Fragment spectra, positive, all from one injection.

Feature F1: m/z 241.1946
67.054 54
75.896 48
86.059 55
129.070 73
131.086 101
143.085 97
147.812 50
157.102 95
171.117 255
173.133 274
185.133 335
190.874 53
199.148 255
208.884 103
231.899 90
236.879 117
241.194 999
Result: The ion is C18H25+. Observed at 326 s.
Annotated peaks: 241.194 = precursor | 199.148 = C15H19+ loss of C3H6 | 185.133 = C14H17+ loss of C4H8 | 173.133 = C13H17+ loss of C5H8 | 171.117 = C13H15+ loss of C5H10 | 157.102 = C12H13+ loss of C6H12 | 143.085 = C11H11+ loss of C7H14 | 131.086 = C10H11+ | 129.070 = C10H9+ | 67.054 = C5H7+

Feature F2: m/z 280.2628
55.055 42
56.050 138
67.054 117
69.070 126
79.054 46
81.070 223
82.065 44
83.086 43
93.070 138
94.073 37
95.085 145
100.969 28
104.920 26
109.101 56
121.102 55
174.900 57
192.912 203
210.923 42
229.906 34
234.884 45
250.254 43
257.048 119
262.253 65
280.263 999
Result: The ion is C18H34NO+. Observed at 327 s.
Annotated peaks: 280.263 = precursor | 262.253 = C18H32N+ loss of H2O | 250.254 = C17H32N+ loss of CH2O | 121.102 = C9H13+ | 109.101 = C8H13+ | 95.085 = C7H11+ | 93.070 = C7H9+ | 83.086 = C6H11+ | 82.065 = C5H8N+ | 81.070 = C6H9+ | 79.054 = C6H7+ | 69.070 = C5H9+ | 67.054 = C5H7+ | 56.050 = C3H6N+ | 55.055 = C4H7+

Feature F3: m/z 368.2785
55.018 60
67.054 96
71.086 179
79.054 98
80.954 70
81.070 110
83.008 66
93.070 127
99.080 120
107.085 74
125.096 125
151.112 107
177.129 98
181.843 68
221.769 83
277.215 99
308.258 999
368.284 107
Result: The ion is C21H38NO4+. Observed at 331 s.
Annotated peaks: 308.258 = C19H34NO2+ loss of C2H4O2 | 277.215 = C18H29O2+ loss of C3H9NO2 | 151.112 = C10H15O+ | 125.096 = C8H13O+ | 107.085 = C8H11+ | 99.080 = C6H11O+ | 93.070 = C7H9+ | 81.070 = C6H9+ | 79.054 = C6H7+ | 71.086 = C5H11+ | 67.054 = C5H7+ | 55.018 = C3H3O+

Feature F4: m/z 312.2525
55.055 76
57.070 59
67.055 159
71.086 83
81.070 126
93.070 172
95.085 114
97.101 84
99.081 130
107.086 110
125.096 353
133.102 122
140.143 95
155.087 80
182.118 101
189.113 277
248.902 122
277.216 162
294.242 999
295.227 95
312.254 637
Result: Tentative composition C18H34NO3+. Observed at 335 s.
Annotated peaks: 312.254 = precursor | 295.227 = C18H31O3+ loss of NH3 | 294.242 = C18H32NO2+ loss of H2O | 277.216 = C18H29O2+ loss of H2O + NH3 | 182.118 = C10H16NO2+ | 140.143 = C9H18N+ | 133.102 = C10H13+ | 125.096 = C8H13O+ | 107.086 = C8H11+ | 99.081 = C6H11O+ | 97.101 = C7H13+ | 95.085 = C7H11+ | 93.070 = C7H9+ | 81.070 = C6H9+ | 71.086 = C5H11+ | 67.055 = C5H7+ | 57.070 = C4H9+ | 55.055 = C4H7+

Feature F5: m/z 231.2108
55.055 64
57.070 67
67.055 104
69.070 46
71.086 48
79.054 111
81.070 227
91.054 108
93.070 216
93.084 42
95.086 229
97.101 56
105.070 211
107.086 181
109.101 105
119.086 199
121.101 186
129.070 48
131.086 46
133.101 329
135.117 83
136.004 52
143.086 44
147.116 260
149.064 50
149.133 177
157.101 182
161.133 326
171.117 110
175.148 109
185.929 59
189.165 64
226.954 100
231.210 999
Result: The ion is C17H27+. Observed at 336 s.
Annotated peaks: 231.210 = precursor | 189.165 = C14H21+ loss of C3H6 | 175.148 = C13H19+ loss of C4H8 | 161.133 = C12H17+ loss of C5H10 | 149.133 = C11H17+ loss of C6H10 | 147.116 = C11H15+ loss of C6H12 | 135.117 = C10H15+ loss of C7H12 | 133.101 = C10H13+ loss of C7H14 | 131.086 = C10H11+ | 121.101 = C9H13+ | 119.086 = C9H11+ | 109.101 = C8H13+ | 107.086 = C8H11+ | 105.070 = C8H9+ | 97.101 = C7H13+ | 95.086 = C7H11+ | 93.070 = C7H9+ | 91.054 = C7H7+ | 81.070 = C6H9+ | 79.054 = C6H7+ | 71.086 = C5H11+ | 69.070 = C5H9+ | 67.055 = C5H7+ | 57.070 = C4H9+ | 55.055 = C4H7+

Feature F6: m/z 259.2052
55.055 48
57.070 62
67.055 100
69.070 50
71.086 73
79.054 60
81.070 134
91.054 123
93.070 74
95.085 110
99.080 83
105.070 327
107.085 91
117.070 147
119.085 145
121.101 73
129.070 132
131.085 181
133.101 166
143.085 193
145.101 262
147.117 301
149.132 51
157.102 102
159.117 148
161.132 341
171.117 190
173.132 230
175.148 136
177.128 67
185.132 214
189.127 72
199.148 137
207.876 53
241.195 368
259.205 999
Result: The ion is C18H27O+. Observed at 337 s.
Annotated peaks: 259.205 = precursor | 241.195 = C18H25+ loss of H2O | 199.148 = C15H19+ loss of C3H8O | 189.127 = C13H17O+ loss of C5H10 | 185.132 = C14H17+ loss of C4H10O | 177.128 = C12H17O+ loss of C6H10 | 175.148 = C13H19+ loss of C5H8O | 173.132 = C13H17+ loss of C5H10O | 171.117 = C13H15+ loss of C5H12O | 161.132 = C12H17+ loss of C6H10O | 159.117 = C12H15+ | 157.102 = C12H13+ | 149.132 = C11H17+ | 147.117 = C11H15+ | 145.101 = C11H13+ | 143.085 = C11H11+ | 133.101 = C10H13+ | 131.085 = C10H11+ | 129.070 = C10H9+ | 121.101 = C9H13+ | 119.085 = C9H11+ | 117.070 = C9H9+ | 107.085 = C8H11+ | 105.070 = C8H9+ | 99.080 = C6H11O+ | 95.085 = C7H11+ | 93.070 = C7H9+ | 91.054 = C7H7+ | 81.070 = C6H9+ | 79.054 = C6H7+ | 71.086 = C5H11+ | 69.070 = C5H9+ | 67.055 = C5H7+ | 57.070 = C4H9+ | 55.055 = C4H7+

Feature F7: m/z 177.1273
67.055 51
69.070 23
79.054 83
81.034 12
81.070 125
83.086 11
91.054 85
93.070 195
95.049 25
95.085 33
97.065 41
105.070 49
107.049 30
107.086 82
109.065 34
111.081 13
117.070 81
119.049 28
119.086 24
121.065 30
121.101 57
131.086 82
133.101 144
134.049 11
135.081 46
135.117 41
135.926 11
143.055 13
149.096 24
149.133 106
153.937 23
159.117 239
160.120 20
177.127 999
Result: The ion is C12H17O+. Observed at 342 s.
Annotated peaks: 177.127 = precursor | 159.117 = C12H15+ loss of H2O | 149.133 = C11H17+ loss of CO | 149.096 = C10H13O+ loss of C2H4 | 135.117 = C10H15+ loss of C2H2O | 135.081 = C9H11O+ loss of C3H6 | 133.101 = C10H13+ loss of C2H4O | 131.086 = C10H11+ loss of C2H6O | 121.101 = C9H13+ loss of C3H4O | 121.065 = C8H9O+ loss of C4H8 | 119.086 = C9H11+ loss of C3H6O | 119.049 = C8H7O+ loss of C4H10 | 117.070 = C9H9+ loss of C3H8O | 111.081 = C7H11O+ loss of C5H6 | 109.065 = C7H9O+ loss of C5H8 | 107.086 = C8H11+ loss of C4H6O | 107.049 = C7H7O+ loss of C5H10 | 105.070 = C8H9+ loss of C4H8O | 97.065 = C6H9O+ loss of C6H8 | 95.085 = C7H11+ loss of C5H6O | 95.049 = C6H7O+ loss of C6H10 | 93.070 = C7H9+ loss of C5H8O | 91.054 = C7H7+ loss of C5H10O | 83.086 = C6H11+ loss of C6H6O | 81.070 = C6H9+ loss of C6H8O | 81.034 = C5H5O+ loss of C7H12 | 79.054 = C6H7+ loss of C6H10O | 69.070 = C5H9+ | 67.055 = C5H7+

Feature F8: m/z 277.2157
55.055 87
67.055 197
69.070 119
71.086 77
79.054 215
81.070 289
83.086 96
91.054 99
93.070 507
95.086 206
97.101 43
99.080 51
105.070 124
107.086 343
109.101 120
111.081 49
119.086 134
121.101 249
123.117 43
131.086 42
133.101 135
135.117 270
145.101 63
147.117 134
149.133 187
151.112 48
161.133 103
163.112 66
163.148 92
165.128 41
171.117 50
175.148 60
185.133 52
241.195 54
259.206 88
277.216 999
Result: The ion is C18H29O2+. Observed at 344 s.
Annotated peaks: 277.216 = precursor | 259.206 = C18H27O+ loss of H2O | 241.195 = C18H25+ loss of 2 H2O | 175.148 = C13H19+ | 165.128 = C11H17O+ | 163.148 = C12H19+ | 163.112 = C11H15O+ | 161.133 = C12H17+ | 151.112 = C10H15O+ | 149.133 = C11H17+ | 147.117 = C11H15+ | 145.101 = C11H13+ | 135.117 = C10H15+ | 133.101 = C10H13+ | 131.086 = C10H11+ | 123.117 = C9H15+ | 121.101 = C9H13+ | 119.086 = C9H11+ | 111.081 = C7H11O+ | 109.101 = C8H13+ | 107.086 = C8H11+ | 105.070 = C8H9+ | 99.080 = C6H11O+ | 97.101 = C7H13+ | 95.086 = C7H11+ | 93.070 = C7H9+ | 91.054 = C7H7+ | 83.086 = C6H11+ | 81.070 = C6H9+ | 79.054 = C6H7+ | 71.086 = C5H11+ | 69.070 = C5H9+ | 67.055 = C5H7+ | 55.055 = C4H7+

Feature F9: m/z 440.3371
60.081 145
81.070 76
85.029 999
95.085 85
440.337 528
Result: acylcarnitine; CAR 18:2;O; C25H45NO5; [M+H]+. Observed at 346 s.
Annotated peaks: 440.337 = precursor | 95.085 = C7H11+ | 85.029 = C4H5O2+ | 81.070 = C6H9+ | 60.081 = C3H10N+

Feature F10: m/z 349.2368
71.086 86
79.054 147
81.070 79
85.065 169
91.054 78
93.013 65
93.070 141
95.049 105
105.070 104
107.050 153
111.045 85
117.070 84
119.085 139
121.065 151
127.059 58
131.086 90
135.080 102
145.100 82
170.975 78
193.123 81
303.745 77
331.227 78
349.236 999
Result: The ion is C21H33O4+. Observed at 347 s.
Annotated peaks: 349.236 = precursor | 331.227 = C21H31O3+ loss of H2O | 193.123 = C12H17O2+ | 135.080 = C9H11O+ | 131.086 = C10H11+ | 121.065 = C8H9O+ | 119.085 = C9H11+ | 117.070 = C9H9+ | 111.045 = C6H7O2+ | 107.050 = C7H7O+ | 105.070 = C8H9+ | 95.049 = C6H7O+ | 93.070 = C7H9+ | 91.054 = C7H7+ | 85.065 = C5H9O+ | 81.070 = C6H9+ | 79.054 = C6H7+ | 71.086 = C5H11+

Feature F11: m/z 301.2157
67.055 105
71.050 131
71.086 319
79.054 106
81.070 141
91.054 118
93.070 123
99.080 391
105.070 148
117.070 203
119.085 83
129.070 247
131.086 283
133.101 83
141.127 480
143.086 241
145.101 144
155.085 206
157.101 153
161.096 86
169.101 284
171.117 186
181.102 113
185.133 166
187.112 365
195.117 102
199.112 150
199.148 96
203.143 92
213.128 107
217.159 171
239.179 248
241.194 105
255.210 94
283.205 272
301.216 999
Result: The ion is C20H29O2+. Observed at 348 s.
Annotated peaks: 301.216 = precursor | 283.205 = C20H27O+ loss of H2O | 255.210 = C19H27+ loss of CH2O2 | 239.179 = C18H23+ loss of C2H6O2 | 217.159 = C15H21O+ loss of C5H8O | 213.128 = C15H17O+ loss of C5H12O | 203.143 = C14H19O+ loss of C6H10O | 199.148 = C15H19+ | 199.112 = C14H15O+ | 187.112 = C13H15O+ | 185.133 = C14H17+ | 171.117 = C13H15+ | 169.101 = C13H13+ | 161.096 = C11H13O+ | 157.101 = C12H13+ | 155.085 = C12H11+ | 145.101 = C11H13+ | 143.086 = C11H11+ | 141.127 = C9H17O+ | 133.101 = C10H13+ | 131.086 = C10H11+ | 129.070 = C10H9+ | 119.085 = C9H11+ | 117.070 = C9H9+ | 105.070 = C8H9+ | 99.080 = C6H11O+ | 93.070 = C7H9+ | 91.054 = C7H7+ | 81.070 = C6H9+ | 79.054 = C6H7+ | 71.086 = C5H11+ | 71.050 = C4H7O+ | 67.055 = C5H7+

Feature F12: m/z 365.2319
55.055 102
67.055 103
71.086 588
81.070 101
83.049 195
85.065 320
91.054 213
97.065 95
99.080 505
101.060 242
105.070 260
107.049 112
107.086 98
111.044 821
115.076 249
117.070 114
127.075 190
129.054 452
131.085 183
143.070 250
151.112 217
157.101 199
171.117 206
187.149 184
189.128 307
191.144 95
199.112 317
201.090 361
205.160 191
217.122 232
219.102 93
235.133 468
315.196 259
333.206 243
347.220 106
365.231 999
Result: Tentative composition C21H33O5+. This ion alone may not settle the call. Observed at 351 s.
Annotated peaks: 365.231 = precursor | 347.220 = C21H31O4+ loss of H2O | 333.206 = C20H29O4+ loss of CH4O | 315.196 = C20H27O3+ loss of CH6O2 | 235.133 = C14H19O3+ | 219.102 = C13H15O3+ | 217.122 = C14H17O2+ | 205.160 = C14H21O+ | 199.112 = C14H15O+ | 191.144 = C13H19O+ | 189.128 = C13H17O+ | 187.149 = C14H19+ | 171.117 = C13H15+ | 157.101 = C12H13+ | 151.112 = C10H15O+ | 143.070 = C7H11O3+ | 131.085 = C10H11+ | 129.054 = C6H9O3+ | 127.075 = C7H11O2+ | 117.070 = C9H9+ | 115.076 = C6H11O2+ | 111.044 = C6H7O2+ | 107.086 = C8H11+ | 107.049 = C7H7O+ | 105.070 = C8H9+ | 101.060 = C5H9O2+ | 99.080 = C6H11O+ | 97.065 = C6H9O+ | 91.054 = C7H7+ | 85.065 = C5H9O+ | 83.049 = C5H7O+ | 81.070 = C6H9+ | 71.086 = C5H11+ | 67.055 = C5H7+ | 55.055 = C4H7+

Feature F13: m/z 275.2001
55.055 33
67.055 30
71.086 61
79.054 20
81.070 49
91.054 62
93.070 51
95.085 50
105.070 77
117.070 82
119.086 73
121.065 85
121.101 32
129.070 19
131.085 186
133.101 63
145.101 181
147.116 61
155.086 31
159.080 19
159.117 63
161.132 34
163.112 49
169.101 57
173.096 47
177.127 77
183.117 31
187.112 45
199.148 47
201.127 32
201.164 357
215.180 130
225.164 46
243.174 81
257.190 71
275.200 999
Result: The ion is C18H27O2+. Observed at 353 s.
Annotated peaks: 275.200 = precursor | 257.190 = C18H25O+ loss of H2O | 243.174 = C17H23O+ loss of CH4O | 225.164 = C17H21+ loss of CH6O2 | 215.180 = C16H23+ loss of C2H4O2 | 201.164 = C15H21+ loss of C3H6O2 | 201.127 = C14H17O+ loss of C4H10O | 199.148 = C15H19+ loss of C3H8O2 | 187.112 = C13H15O+ loss of C5H12O | 177.127 = C12H17O+ loss of C6H10O | 173.096 = C12H13O+ | 163.112 = C11H15O+ | 161.132 = C12H17+ | 159.117 = C12H15+ | 159.080 = C11H11O+ | 147.116 = C11H15+ | 145.101 = C11H13+ | 133.101 = C10H13+ | 131.085 = C10H11+ | 129.070 = C10H9+ | 121.101 = C9H13+ | 121.065 = C8H9O+ | 119.086 = C9H11+ | 117.070 = C9H9+ | 105.070 = C8H9+ | 95.085 = C7H11+ | 93.070 = C7H9+ | 91.054 = C7H7+ | 81.070 = C6H9+ | 79.054 = C6H7+ | 71.086 = C5H11+ | 67.055 = C5H7+ | 55.055 = C4H7+

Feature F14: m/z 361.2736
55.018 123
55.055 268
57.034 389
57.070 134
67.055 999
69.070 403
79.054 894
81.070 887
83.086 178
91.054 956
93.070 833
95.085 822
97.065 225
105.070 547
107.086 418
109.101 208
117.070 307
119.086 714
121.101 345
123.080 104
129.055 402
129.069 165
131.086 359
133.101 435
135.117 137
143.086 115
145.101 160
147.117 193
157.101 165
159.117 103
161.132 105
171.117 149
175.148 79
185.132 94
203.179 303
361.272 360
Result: The ion is C23H37O3+. Observed at 354 s.
Annotated peaks: 361.272 = precursor | 203.179 = C15H23+ | 185.132 = C14H17+ | 175.148 = C13H19+ | 171.117 = C13H15+ | 161.132 = C12H17+ | 159.117 = C12H15+ | 157.101 = C12H13+ | 147.117 = C11H15+ | 145.101 = C11H13+ | 143.086 = C11H11+ | 135.117 = C10H15+ | 133.101 = C10H13+ | 131.086 = C10H11+ | 129.069 = C10H9+ | 129.055 = C6H9O3+ | 123.080 = C8H11O+ | 121.101 = C9H13+ | 119.086 = C9H11+ | 117.070 = C9H9+ | 109.101 = C8H13+ | 107.086 = C8H11+ | 105.070 = C8H9+ | 97.065 = C6H9O+ | 95.085 = C7H11+ | 93.070 = C7H9+ | 91.054 = C7H7+ | 83.086 = C6H11+ | 81.070 = C6H9+ | 79.054 = C6H7+ | 69.070 = C5H9+ | 67.055 = C5H7+ | 57.070 = C4H9+ | 57.034 = C3H5O+ | 55.055 = C4H7+ | 55.018 = C3H3O+

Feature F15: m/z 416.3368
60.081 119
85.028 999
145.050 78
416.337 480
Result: acylcarnitine; CAR 16:0;O; C23H45NO5; [M+H]+. Observed at 354 s.
Annotated peaks: 416.337 = precursor | 145.050 = C6H9O4+ | 85.028 = C4H5O2+ | 60.081 = C3H10N+

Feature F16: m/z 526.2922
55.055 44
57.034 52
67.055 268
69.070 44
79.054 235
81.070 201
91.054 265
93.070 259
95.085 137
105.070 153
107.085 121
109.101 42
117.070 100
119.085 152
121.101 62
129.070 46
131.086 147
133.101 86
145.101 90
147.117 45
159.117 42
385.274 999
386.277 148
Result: Lipid: LPE 22:6 (C27H44NO7P, [M+H]+). Observed at 355 s.
Annotated peaks: 385.274 = C25H37O3+ | 159.117 = C12H15+ | 147.117 = C11H15+ | 145.101 = C11H13+ | 133.101 = C10H13+ | 131.086 = C10H11+ | 129.070 = C10H9+ | 121.101 = C9H13+ | 119.085 = C9H11+ | 117.070 = C9H9+ | 109.101 = C8H13+ | 107.085 = C8H11+ | 105.070 = C8H9+ | 95.085 = C7H11+ | 93.070 = C7H9+ | 91.054 = C7H7+ | 81.070 = C6H9+ | 79.054 = C6H7+ | 69.070 = C5H9+ | 67.055 = C5H7+ | 57.034 = C3H5O+ | 55.055 = C4H7+

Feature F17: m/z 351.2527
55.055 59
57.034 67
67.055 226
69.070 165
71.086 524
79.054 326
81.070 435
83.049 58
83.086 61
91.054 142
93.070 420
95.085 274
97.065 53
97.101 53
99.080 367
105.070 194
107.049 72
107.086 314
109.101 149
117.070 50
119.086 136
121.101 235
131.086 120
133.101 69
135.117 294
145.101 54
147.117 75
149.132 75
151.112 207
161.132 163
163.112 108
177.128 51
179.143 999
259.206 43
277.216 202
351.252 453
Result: The ion is C21H35O4+. Observed at 358 s.
Annotated peaks: 351.252 = precursor | 277.216 = C18H29O2+ loss of C3H6O2 | 259.206 = C18H27O+ loss of C3H8O3 | 179.143 = C12H19O+ | 177.128 = C12H17O+ | 163.112 = C11H15O+ | 161.132 = C12H17+ | 151.112 = C10H15O+ | 149.132 = C11H17+ | 147.117 = C11H15+ | 145.101 = C11H13+ | 135.117 = C10H15+ | 133.101 = C10H13+ | 131.086 = C10H11+ | 121.101 = C9H13+ | 119.086 = C9H11+ | 117.070 = C9H9+ | 109.101 = C8H13+ | 107.086 = C8H11+ | 107.049 = C7H7O+ | 105.070 = C8H9+ | 99.080 = C6H11O+ | 97.101 = C7H13+ | 97.065 = C6H9O+ | 95.085 = C7H11+ | 93.070 = C7H9+ | 91.054 = C7H7+ | 83.086 = C6H11+ | 83.049 = C5H7O+ | 81.070 = C6H9+ | 79.054 = C6H7+ | 71.086 = C5H11+ | 69.070 = C5H9+ | 67.055 = C5H7+ | 57.034 = C3H5O+ | 55.055 = C4H7+

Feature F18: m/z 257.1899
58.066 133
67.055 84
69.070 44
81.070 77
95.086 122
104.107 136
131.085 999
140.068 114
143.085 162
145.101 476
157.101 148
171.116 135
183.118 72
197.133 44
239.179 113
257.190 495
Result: The ion is C18H25O+. Observed at 361 s.
Annotated peaks: 257.190 = precursor | 239.179 = C18H23+ loss of H2O | 197.133 = C15H17+ loss of C3H8O | 183.118 = C14H15+ loss of C4H10O | 171.116 = C13H15+ loss of C5H10O | 157.101 = C12H13+ | 145.101 = C11H13+ | 143.085 = C11H11+ | 131.085 = C10H11+ | 95.086 = C7H11+ | 81.070 = C6H9+ | 69.070 = C5H9+ | 67.055 = C5H7+

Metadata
Source: Mus musculus
Mass spectrometer: Q Exactive
This injection: method: C18 reverse phase, positive ESI, Q Exactive; extract: methanol-water (1:1); sex: female; material: kidney
Data set: ABX 3D Mouse Plates 17-21
